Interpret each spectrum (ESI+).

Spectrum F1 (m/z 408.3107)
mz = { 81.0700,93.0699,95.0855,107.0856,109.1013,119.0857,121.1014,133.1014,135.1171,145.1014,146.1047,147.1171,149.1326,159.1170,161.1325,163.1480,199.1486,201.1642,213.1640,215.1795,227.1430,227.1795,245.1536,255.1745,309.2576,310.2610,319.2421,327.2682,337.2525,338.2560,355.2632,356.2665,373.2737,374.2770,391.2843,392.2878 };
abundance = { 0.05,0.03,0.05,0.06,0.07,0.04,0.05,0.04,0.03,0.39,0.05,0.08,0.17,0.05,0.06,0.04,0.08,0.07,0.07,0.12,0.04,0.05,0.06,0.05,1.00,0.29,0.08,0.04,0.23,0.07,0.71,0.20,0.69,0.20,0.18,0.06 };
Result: [M+NH4]+ of C24H38O4. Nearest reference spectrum 12-Ketolithocholic acid, CC(CCC(=O)O)C1CCC2C3CCC4CC(O)CCC4(C)C3CC(=O)C12C; the fit is partial, so an isomer is as likely. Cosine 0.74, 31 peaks. Retention time: 279 s.
Peak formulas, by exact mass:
m/z 81.0700 C6H9+
m/z 93.0699 C7H9+
m/z 95.0855 C7H11+
m/z 107.0856 C8H11+
m/z 109.1013 C8H13+
m/z 119.0857 C9H11+
m/z 121.1014 C9H13+
m/z 133.1014 C10H13+
m/z 135.1171 C10H15+
m/z 145.1014 C11H13+
m/z 147.1171 C11H15+
m/z 149.1326 C11H17+
m/z 159.1170 C12H15+
m/z 161.1325 C12H17+
m/z 163.1480 C12H19+
m/z 199.1486 C15H19+
m/z 201.1642 C15H21+
m/z 213.1640 C16H21+
m/z 215.1795 C16H23+
m/z 309.2576 C23H33+ (loss of CH9NO4)
m/z 337.2525 C24H33O+ (loss of H9NO3)
m/z 355.2632 C24H35O2+ (loss of 2 H2O + NH3)
m/z 373.2737 C24H37O3+ (loss of H2O + NH3)
m/z 391.2843 C24H39O4+ (loss of NH3)

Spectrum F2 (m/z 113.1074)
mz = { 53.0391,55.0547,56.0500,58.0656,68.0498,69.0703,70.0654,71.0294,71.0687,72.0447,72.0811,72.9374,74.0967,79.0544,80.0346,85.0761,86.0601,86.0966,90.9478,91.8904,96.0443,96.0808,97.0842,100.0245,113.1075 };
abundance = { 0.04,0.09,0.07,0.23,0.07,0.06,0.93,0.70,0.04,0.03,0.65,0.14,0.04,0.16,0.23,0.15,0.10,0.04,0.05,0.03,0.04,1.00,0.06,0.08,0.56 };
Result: Composition C6H13N2+; not identified further. (p = 1.00). Retention time: 285 s.
Peak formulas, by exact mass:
m/z 53.0391 C4H5+ (loss of C2H8N2)
m/z 55.0547 C4H7+ (loss of C2H6N2)
m/z 56.0500 C3H6N+ (loss of C3H7N)
m/z 58.0656 C3H8N+ (loss of C3H5N)
m/z 68.0498 C4H6N+ (loss of C2H7N)
m/z 69.0703 C5H9+ (loss of CH4N2)
m/z 70.0654 C4H8N+ (loss of C2H5N)
m/z 72.0811 C4H10N+ (loss of C2H3N)
m/z 85.0761 C4H9N2+ (loss of C2H4)
m/z 86.0966 C5H12N+ (loss of HCN)
m/z 96.0808 C6H10N+ (loss of NH3)
m/z 113.1075 C6H13N2+ (precursor)

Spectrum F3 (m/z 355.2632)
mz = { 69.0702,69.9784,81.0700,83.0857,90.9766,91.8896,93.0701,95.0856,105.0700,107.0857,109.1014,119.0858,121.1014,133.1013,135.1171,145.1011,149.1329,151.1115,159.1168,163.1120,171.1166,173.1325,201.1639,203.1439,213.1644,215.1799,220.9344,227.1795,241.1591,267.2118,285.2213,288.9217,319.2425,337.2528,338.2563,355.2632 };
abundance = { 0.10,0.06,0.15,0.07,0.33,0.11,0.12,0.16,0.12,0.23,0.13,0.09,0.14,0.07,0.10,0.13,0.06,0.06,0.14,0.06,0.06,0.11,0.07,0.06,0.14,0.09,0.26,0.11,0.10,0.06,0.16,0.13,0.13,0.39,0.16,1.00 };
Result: Composition C24H35O2+; not identified further. May be an in-source fragment. (p = 0.96). Retention time: 300 s.
Peak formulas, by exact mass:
m/z 69.0702 C5H9+
m/z 81.0700 C6H9+
m/z 83.0857 C6H11+
m/z 93.0701 C7H9+
m/z 95.0856 C7H11+
m/z 105.0700 C8H9+
m/z 107.0857 C8H11+
m/z 109.1014 C8H13+
m/z 119.0858 C9H11+
m/z 121.1014 C9H13+
m/z 133.1013 C10H13+
m/z 135.1171 C10H15+
m/z 145.1011 C11H13+
m/z 149.1329 C11H17+
m/z 151.1115 C10H15O+
m/z 159.1168 C12H15+
m/z 163.1120 C11H15O+
m/z 171.1166 C13H15+
m/z 173.1325 C13H17+
m/z 201.1639 C15H21+
m/z 203.1439 C14H19O+
m/z 213.1644 C16H21+
m/z 215.1799 C16H23+
m/z 227.1795 C17H23+
m/z 241.1591 C17H21O+
m/z 267.2118 C20H27+ (loss of C4H8O2)
m/z 285.2213 C20H29O+ (loss of C4H6O)
m/z 319.2425 C24H31+ (loss of 2 H2O)
m/z 337.2528 C24H33O+ (loss of H2O)
m/z 355.2632 C24H35O2+ (precursor)

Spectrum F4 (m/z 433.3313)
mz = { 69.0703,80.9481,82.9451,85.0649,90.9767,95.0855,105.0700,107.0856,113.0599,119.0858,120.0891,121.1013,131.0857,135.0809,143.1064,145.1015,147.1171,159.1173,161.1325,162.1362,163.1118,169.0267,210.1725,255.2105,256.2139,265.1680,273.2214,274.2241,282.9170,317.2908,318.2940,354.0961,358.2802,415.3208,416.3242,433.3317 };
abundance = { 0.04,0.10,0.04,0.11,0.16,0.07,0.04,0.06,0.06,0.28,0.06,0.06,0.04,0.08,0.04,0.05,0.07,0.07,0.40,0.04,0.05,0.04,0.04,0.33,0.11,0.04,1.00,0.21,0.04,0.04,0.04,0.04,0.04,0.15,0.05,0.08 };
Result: Composition C27H45O4+; not identified further. (p = 1.00). Retention time: 342 s.
Peak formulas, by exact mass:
m/z 69.0703 C5H9+
m/z 85.0649 C5H9O+
m/z 95.0855 C7H11+
m/z 105.0700 C8H9+
m/z 107.0856 C8H11+
m/z 113.0599 C6H9O2+
m/z 119.0858 C9H11+
m/z 121.1013 C9H13+
m/z 131.0857 C10H11+
m/z 135.0809 C9H11O+
m/z 143.1064 C8H15O2+
m/z 145.1015 C11H13+
m/z 147.1171 C11H15+
m/z 159.1173 C12H15+
m/z 161.1325 C12H17+
m/z 163.1118 C11H15O+
m/z 255.2105 C19H27+
m/z 273.2214 C19H29O+
m/z 415.3208 C27H43O3+ (loss of H2O)
m/z 433.3317 C27H45O4+ (precursor)

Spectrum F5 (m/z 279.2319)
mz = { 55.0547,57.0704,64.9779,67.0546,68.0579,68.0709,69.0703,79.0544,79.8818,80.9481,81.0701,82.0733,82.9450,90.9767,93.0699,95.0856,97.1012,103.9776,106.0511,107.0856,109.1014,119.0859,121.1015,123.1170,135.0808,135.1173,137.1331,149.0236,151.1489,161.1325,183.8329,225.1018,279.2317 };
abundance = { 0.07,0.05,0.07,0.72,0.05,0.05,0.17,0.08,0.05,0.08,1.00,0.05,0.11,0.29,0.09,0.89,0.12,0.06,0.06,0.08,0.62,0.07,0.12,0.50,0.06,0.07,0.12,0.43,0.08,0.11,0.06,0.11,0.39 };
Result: Composition C18H31O2+; not identified further. Likely class: Fatty Acyls. (p = 1.00). Retention time: 379 s.
Peak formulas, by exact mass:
m/z 55.0547 C4H7+
m/z 57.0704 C4H9+
m/z 67.0546 C5H7+
m/z 69.0703 C5H9+
m/z 79.0544 C6H7+
m/z 81.0701 C6H9+
m/z 93.0699 C7H9+
m/z 95.0856 C7H11+
m/z 97.1012 C7H13+
m/z 107.0856 C8H11+
m/z 109.1014 C8H13+
m/z 119.0859 C9H11+
m/z 121.1015 C9H13+
m/z 123.1170 C9H15+
m/z 135.0808 C9H11O+
m/z 135.1173 C10H15+
m/z 137.1331 C10H17+
m/z 151.1489 C11H19+
m/z 161.1325 C12H17+
m/z 279.2317 C18H31O2+ (precursor)

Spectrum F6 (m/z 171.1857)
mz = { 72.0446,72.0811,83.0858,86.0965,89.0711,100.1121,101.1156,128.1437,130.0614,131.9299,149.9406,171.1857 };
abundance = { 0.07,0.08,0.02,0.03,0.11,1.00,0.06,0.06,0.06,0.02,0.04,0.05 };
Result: C10H23N2+; most likely C10H22N2 as [M+H]+. No structure assigned. (p = 0.90). Retention time: 383 s.
Peak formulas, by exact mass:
m/z 72.0811 C4H10N+ (loss of C6H13N)
m/z 100.1121 C6H14N+ (loss of C4H9N)
m/z 128.1437 C8H18N+ (loss of C2H5N)
m/z 171.1857 C10H23N2+ (precursor)

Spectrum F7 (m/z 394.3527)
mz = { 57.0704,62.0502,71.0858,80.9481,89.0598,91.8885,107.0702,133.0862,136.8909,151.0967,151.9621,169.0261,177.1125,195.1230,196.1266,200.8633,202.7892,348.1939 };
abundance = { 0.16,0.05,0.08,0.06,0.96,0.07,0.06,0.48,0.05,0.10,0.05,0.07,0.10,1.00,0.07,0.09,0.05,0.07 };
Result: C21H48NO5+; most likely C21H44O5 as [M+NH4]+. No structure assigned. (p = 0.97). Retention time: 387 s.
Chance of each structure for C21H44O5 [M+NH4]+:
2-[2-[2-(2-tridecoxyethoxy)ethoxy]ethoxy]ethanol, CCCCCCCCCCCCCOCCOCCOCCOCCO 13%
2-[2-[2-(2-tridecan-7-yloxyethoxy)ethoxy]ethoxy]ethanol, CCCCCCC(CCCCCC)OCCOCCOCCOCCO 6%
CCCCCCCCCCCC(C)OCCOCCOCCOCCO (in silico) 4%
something else 77%
Peak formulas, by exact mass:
m/z 57.0704 C4H9+
m/z 71.0858 C5H11+
m/z 107.0702 C4H11O3+
m/z 151.0967 C6H15O4+
m/z 195.1230 C8H19O5+

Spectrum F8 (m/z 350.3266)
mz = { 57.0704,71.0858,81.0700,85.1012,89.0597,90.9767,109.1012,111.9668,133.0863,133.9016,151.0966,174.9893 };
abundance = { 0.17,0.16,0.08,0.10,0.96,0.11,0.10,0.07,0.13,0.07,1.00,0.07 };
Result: C19H44NO4+; most likely C19H40O4 as [M+NH4]+. No structure assigned. Likely class: Organooxygen compounds. (p = 0.93). Retention time: 388 s.
Chance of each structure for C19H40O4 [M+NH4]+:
2-[2-(2-tridecoxyethoxy)ethoxy]ethanol, CCCCCCCCCCCCCOCCOCCOCCO 50%
2-[2-(2-tridecan-2-yloxyethoxy)ethoxy]ethanol, CCCCCCCCCCCC(C)OCCOCCOCCO 9%
something else 41%
Peak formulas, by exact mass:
m/z 57.0704 C4H9+
m/z 71.0858 C5H11+
m/z 81.0700 C6H9+
m/z 85.1012 C6H13+
m/z 109.1012 C8H13+
m/z 151.0966 C6H15O4+

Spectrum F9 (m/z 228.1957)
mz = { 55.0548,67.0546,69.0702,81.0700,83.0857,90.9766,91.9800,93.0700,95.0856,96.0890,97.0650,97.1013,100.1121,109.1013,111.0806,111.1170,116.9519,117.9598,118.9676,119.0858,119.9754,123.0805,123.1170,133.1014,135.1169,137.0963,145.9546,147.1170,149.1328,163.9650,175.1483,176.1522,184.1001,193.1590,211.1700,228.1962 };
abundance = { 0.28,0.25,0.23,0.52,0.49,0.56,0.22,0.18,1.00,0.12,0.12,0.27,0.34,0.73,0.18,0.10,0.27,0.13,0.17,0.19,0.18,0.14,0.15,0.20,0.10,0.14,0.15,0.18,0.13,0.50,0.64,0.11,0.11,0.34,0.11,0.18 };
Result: Composition C13H26NO2+; not identified further. (p = 1.00). Retention time: 404 s.
Peak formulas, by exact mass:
m/z 55.0548 C4H7+
m/z 67.0546 C5H7+
m/z 69.0702 C5H9+
m/z 81.0700 C6H9+
m/z 83.0857 C6H11+
m/z 93.0700 C7H9+
m/z 95.0856 C7H11+
m/z 97.0650 C6H9O+
m/z 97.1013 C7H13+
m/z 100.1121 C6H14N+
m/z 109.1013 C8H13+
m/z 111.0806 C7H11O+
m/z 111.1170 C8H15+
m/z 119.0858 C9H11+
m/z 123.0805 C8H11O+
m/z 123.1170 C9H15+
m/z 133.1014 C10H13+ (loss of C3H13NO2)
m/z 135.1169 C10H15+ (loss of C3H11NO2)
m/z 147.1170 C11H15+ (loss of C2H11NO2)
m/z 149.1328 C11H17+ (loss of C2H9NO2)
m/z 175.1483 C13H19+ (loss of 2 H2O + NH3)
m/z 193.1590 C13H21O+ (loss of H2O + NH3)
m/z 211.1700 C13H23O2+ (loss of NH3)
m/z 228.1962 C13H26NO2+ (precursor)

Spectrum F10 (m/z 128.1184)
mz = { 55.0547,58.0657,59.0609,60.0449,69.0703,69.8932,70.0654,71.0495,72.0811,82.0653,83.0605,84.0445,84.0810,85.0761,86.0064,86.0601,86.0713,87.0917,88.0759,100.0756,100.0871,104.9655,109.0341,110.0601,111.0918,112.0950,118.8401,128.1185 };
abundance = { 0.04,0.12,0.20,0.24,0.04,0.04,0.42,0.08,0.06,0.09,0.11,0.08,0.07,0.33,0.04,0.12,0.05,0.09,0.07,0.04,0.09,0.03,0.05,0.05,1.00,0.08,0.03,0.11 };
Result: Composition C6H14N3+; not identified further. (p = 1.00). Retention time: 404 s.
Chance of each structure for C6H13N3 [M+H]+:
2-(2-methyl-4,5-dihydroimidazol-1-yl)ethanamine, CC1=NCCN1CCN 10%
something else 90%
Peak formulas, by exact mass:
m/z 55.0547 C4H7+ (loss of C2H7N3)
m/z 58.0657 C3H8N+ (loss of C3H6N2)
m/z 59.0609 C2H7N2+ (loss of C4H7N)
m/z 70.0654 C4H8N+ (loss of C2H6N2)
m/z 72.0811 C4H10N+ (loss of C2H4N2)
m/z 82.0653 C5H8N+ (loss of CH6N2)
m/z 83.0605 C4H7N2+ (loss of C2H7N)
m/z 84.0810 C5H10N+ (loss of CH4N2)
m/z 85.0761 C4H9N2+ (loss of C2H5N)
m/z 86.0713 C3H8N3+ (loss of C3H6)
m/z 87.0917 C4H11N2+ (loss of C2H3N)
m/z 100.0871 C4H10N3+ (loss of C2H4)
m/z 111.0918 C6H11N2+ (loss of NH3)
m/z 128.1185 C6H14N3+ (precursor)

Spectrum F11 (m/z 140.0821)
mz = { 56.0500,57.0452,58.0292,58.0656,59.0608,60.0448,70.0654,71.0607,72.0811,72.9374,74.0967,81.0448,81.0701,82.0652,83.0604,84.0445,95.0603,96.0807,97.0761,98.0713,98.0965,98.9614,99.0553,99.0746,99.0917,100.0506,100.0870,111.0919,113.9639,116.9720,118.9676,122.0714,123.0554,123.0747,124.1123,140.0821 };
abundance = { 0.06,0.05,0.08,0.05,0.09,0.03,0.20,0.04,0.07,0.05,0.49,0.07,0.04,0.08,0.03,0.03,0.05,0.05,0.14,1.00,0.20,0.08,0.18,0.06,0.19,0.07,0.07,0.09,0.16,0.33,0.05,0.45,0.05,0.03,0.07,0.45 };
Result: C6H10N3O+; most likely C6H9N3O as [M+H]+. No structure assigned. (p = 0.91). Retention time: 415 s.
Peak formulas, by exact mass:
m/z 56.0500 C3H6N+ (loss of C3H4N2O)
m/z 57.0452 C2H5N2+ (loss of C4H5NO)
m/z 58.0292 C2H4NO+ (loss of C4H6N2)
m/z 58.0656 C3H8N+ (loss of C3H2N2O)
m/z 59.0608 C2H7N2+ (loss of C4H3NO)
m/z 70.0654 C4H8N+ (loss of C2H2N2O)
m/z 72.0811 C4H10N+ (loss of C2N2O)
m/z 81.0448 C4H5N2+ (loss of C2H5NO)
m/z 82.0652 C5H8N+ (loss of CH2N2O)
m/z 95.0603 C5H7N2+ (loss of CH3NO)
m/z 97.0761 C5H9N2+ (loss of HNCO)
m/z 98.0713 C4H8N3+ (loss of C2H2O)
m/z 99.0553 C4H7N2O+ (loss of C2H3N)
m/z 100.0506 C3H6N3O+ (loss of C3H4)
m/z 122.0714 C6H8N3+ (loss of H2O)
m/z 123.0554 C6H7N2O+ (loss of NH3)
m/z 140.0821 C6H10N3O+ (precursor)

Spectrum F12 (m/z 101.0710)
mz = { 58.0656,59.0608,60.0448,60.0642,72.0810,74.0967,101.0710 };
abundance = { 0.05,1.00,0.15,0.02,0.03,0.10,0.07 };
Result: C4H9N2O+; most likely C4H8N2O as [M+H]+. No structure assigned. (p = 0.91). Retention time: 417 s.
Chance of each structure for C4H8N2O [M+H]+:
CC(=O)N(C)C=N (in silico) 20%
something else 80%
Peak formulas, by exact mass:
m/z 58.0656 C3H8N+ (loss of HNCO)
m/z 59.0608 C2H7N2+ (loss of C2H2O)
m/z 60.0448 C2H6NO+ (loss of C2H3N)
m/z 101.0710 C4H9N2O+ (precursor)

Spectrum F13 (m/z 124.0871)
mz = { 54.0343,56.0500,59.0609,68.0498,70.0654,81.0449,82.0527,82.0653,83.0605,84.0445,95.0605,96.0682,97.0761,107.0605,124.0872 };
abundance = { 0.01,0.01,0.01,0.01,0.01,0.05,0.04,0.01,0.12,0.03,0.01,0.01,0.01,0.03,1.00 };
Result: Composition C6H10N3+; not identified further. (p = 1.00). Retention time: 418 s.
Peak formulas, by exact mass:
m/z 54.0343 C3H4N+ (loss of C3H6N2)
m/z 56.0500 C3H6N+ (loss of C3H4N2)
m/z 59.0609 C2H7N2+ (loss of C4H3N)
m/z 68.0498 C4H6N+ (loss of C2H4N2)
m/z 70.0654 C4H8N+ (loss of C2H2N2)
m/z 81.0449 C4H5N2+ (loss of C2H5N)
m/z 82.0653 C5H8N+ (loss of CH2N2)
m/z 83.0605 C4H7N2+ (loss of C2H3N)
m/z 95.0605 C5H7N2+ (loss of CH3N)
m/z 97.0761 C5H9N2+ (loss of HCN)
m/z 107.0605 C6H7N2+ (loss of NH3)
m/z 124.0872 C6H10N3+ (precursor)

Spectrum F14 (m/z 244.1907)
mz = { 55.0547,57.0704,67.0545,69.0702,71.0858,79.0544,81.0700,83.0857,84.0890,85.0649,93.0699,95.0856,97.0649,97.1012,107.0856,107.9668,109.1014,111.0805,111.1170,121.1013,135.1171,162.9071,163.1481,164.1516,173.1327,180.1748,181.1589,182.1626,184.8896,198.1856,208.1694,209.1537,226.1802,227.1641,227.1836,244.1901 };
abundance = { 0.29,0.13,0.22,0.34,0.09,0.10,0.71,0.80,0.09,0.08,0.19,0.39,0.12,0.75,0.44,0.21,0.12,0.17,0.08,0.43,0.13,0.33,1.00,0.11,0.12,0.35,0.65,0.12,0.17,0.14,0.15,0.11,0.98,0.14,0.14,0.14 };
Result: Composition C13H26NO3+; not identified further. (p = 1.00). Retention time: 418 s.
Peak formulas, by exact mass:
m/z 55.0547 C4H7+
m/z 57.0704 C4H9+
m/z 67.0545 C5H7+
m/z 69.0702 C5H9+
m/z 71.0858 C5H11+
m/z 79.0544 C6H7+
m/z 81.0700 C6H9+
m/z 83.0857 C6H11+
m/z 85.0649 C5H9O+
m/z 93.0699 C7H9+
m/z 95.0856 C7H11+
m/z 97.0649 C6H9O+
m/z 97.1012 C7H13+
m/z 107.0856 C8H11+
m/z 109.1014 C8H13+
m/z 111.0805 C7H11O+
m/z 111.1170 C8H15+
m/z 121.1013 C9H13+
m/z 135.1171 C10H15+
m/z 163.1481 C12H19+ (loss of CH7NO3)
m/z 173.1327 C13H17+ (loss of H9NO3)
m/z 180.1748 C12H22N+ (loss of CH2O2 + H2O)
m/z 181.1589 C12H21O+ (loss of CH5NO2)
m/z 198.1856 C12H24NO+ (loss of CH2O2)
m/z 208.1694 C13H22NO+ (loss of 2 H2O)
m/z 209.1537 C13H21O2+ (loss of H2O + NH3)
m/z 226.1802 C13H24NO2+ (loss of H2O)
m/z 227.1641 C13H23O3+ (loss of NH3)
m/z 244.1901 C13H26NO3+ (precursor)

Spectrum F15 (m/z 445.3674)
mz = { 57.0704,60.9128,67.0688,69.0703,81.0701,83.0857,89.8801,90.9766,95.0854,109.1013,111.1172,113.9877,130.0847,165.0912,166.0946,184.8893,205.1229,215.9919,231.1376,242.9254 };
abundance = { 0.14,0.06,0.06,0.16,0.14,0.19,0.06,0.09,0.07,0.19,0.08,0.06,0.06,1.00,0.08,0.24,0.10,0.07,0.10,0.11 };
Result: Composition C29H49O3+; not identified further. (p = 1.00). Retention time: 419 s.
Chance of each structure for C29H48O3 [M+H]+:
Cc1c(C)c2c(c(C)c1O)CC(=O)C(C)(CCCC(C)CCCC(C)CCCC(C)C)O2 13%
Cc1c(C)c2c(c(C)c1O)CCC(C)(CCCC(C)CCCC(C)CCCC1(C)CO1)O2 (in silico) 3%
something else 84%
Peak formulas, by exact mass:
m/z 57.0704 C4H9+
m/z 69.0703 C5H9+
m/z 81.0701 C6H9+
m/z 83.0857 C6H11+
m/z 95.0854 C7H11+
m/z 109.1013 C8H13+
m/z 111.1172 C8H15+
m/z 165.0912 C10H13O2+
m/z 205.1229 C13H17O2+
m/z 231.1376 C15H19O2+

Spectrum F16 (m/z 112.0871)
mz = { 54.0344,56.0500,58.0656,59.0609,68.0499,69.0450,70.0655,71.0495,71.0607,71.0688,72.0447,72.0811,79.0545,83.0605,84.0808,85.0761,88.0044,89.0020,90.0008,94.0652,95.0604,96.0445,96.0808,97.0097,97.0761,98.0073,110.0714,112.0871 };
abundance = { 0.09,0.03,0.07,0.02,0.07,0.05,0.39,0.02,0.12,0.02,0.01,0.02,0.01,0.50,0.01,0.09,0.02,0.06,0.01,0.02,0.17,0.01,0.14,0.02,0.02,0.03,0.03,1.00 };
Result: Composition C5H10N3+; not identified further. (p = 1.00). Retention time: 426 s.
Peak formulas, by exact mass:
m/z 54.0344 C3H4N+ (loss of C2H6N2)
m/z 56.0500 C3H6N+ (loss of C2H4N2)
m/z 58.0656 C3H8N+ (loss of C2H2N2)
m/z 59.0609 C2H7N2+ (loss of C3H3N)
m/z 68.0499 C4H6N+ (loss of CH4N2)
m/z 69.0450 C3H5N2+ (loss of C2H5N)
m/z 70.0655 C4H8N+ (loss of CH2N2)
m/z 71.0607 C3H7N2+ (loss of C2H3N)
m/z 72.0811 C4H10N+ (loss of CN2)
m/z 83.0605 C4H7N2+ (loss of CH3N)
m/z 85.0761 C4H9N2+ (loss of HCN)
m/z 95.0604 C5H7N2+ (loss of NH3)
m/z 112.0871 C5H10N3+ (precursor)

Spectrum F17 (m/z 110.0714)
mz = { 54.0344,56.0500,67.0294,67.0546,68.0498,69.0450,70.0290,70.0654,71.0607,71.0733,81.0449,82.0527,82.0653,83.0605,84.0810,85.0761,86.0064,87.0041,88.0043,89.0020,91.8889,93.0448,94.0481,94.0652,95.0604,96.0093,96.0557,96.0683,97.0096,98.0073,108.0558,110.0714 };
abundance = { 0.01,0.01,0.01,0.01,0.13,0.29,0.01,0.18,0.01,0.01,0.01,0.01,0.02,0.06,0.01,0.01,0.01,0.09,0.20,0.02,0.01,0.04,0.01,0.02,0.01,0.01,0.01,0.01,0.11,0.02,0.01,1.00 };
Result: Composition C5H8N3+; not identified further. (p = 1.00). Retention time: 426 s.
Peak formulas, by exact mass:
m/z 68.0498 C4H6N+ (loss of CH2N2)
m/z 69.0450 C3H5N2+ (loss of C2H3N)
m/z 70.0654 C4H8N+ (loss of CN2)
m/z 71.0607 C3H7N2+ (loss of C2HN)
m/z 83.0605 C4H7N2+ (loss of HCN)
m/z 93.0448 C5H5N2+ (loss of NH3)
m/z 110.0714 C5H8N3+ (precursor)

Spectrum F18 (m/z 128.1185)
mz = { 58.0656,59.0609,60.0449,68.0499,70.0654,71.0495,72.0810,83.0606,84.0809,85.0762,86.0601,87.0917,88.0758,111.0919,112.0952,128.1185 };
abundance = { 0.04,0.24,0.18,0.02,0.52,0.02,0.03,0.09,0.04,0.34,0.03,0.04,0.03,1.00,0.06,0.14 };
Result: Composition C6H14N3+; not identified further. (p = 1.00). Retention time: 427 s.
Chance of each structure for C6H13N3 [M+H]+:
2-(2-methyl-4,5-dihydroimidazol-1-yl)ethanamine, CC1=NCCN1CCN 10%
something else 90%
Peak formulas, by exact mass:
m/z 59.0609 C2H7N2+ (loss of C4H7N)
m/z 70.0654 C4H8N+ (loss of C2H6N2)
m/z 83.0606 C4H7N2+ (loss of C2H7N)
m/z 85.0762 C4H9N2+ (loss of C2H5N)
m/z 111.0919 C6H11N2+ (loss of NH3)
m/z 128.1185 C6H14N3+ (precursor)

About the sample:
Organism or sample type: Mus musculus
Instrument: Q Exactive
Study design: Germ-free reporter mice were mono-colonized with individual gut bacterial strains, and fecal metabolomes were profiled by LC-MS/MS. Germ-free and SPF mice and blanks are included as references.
Sample: material: feces
Project: Mono-Colonized GF Reporter Mice
Keywords: Germ-free, Mouse
MassIVE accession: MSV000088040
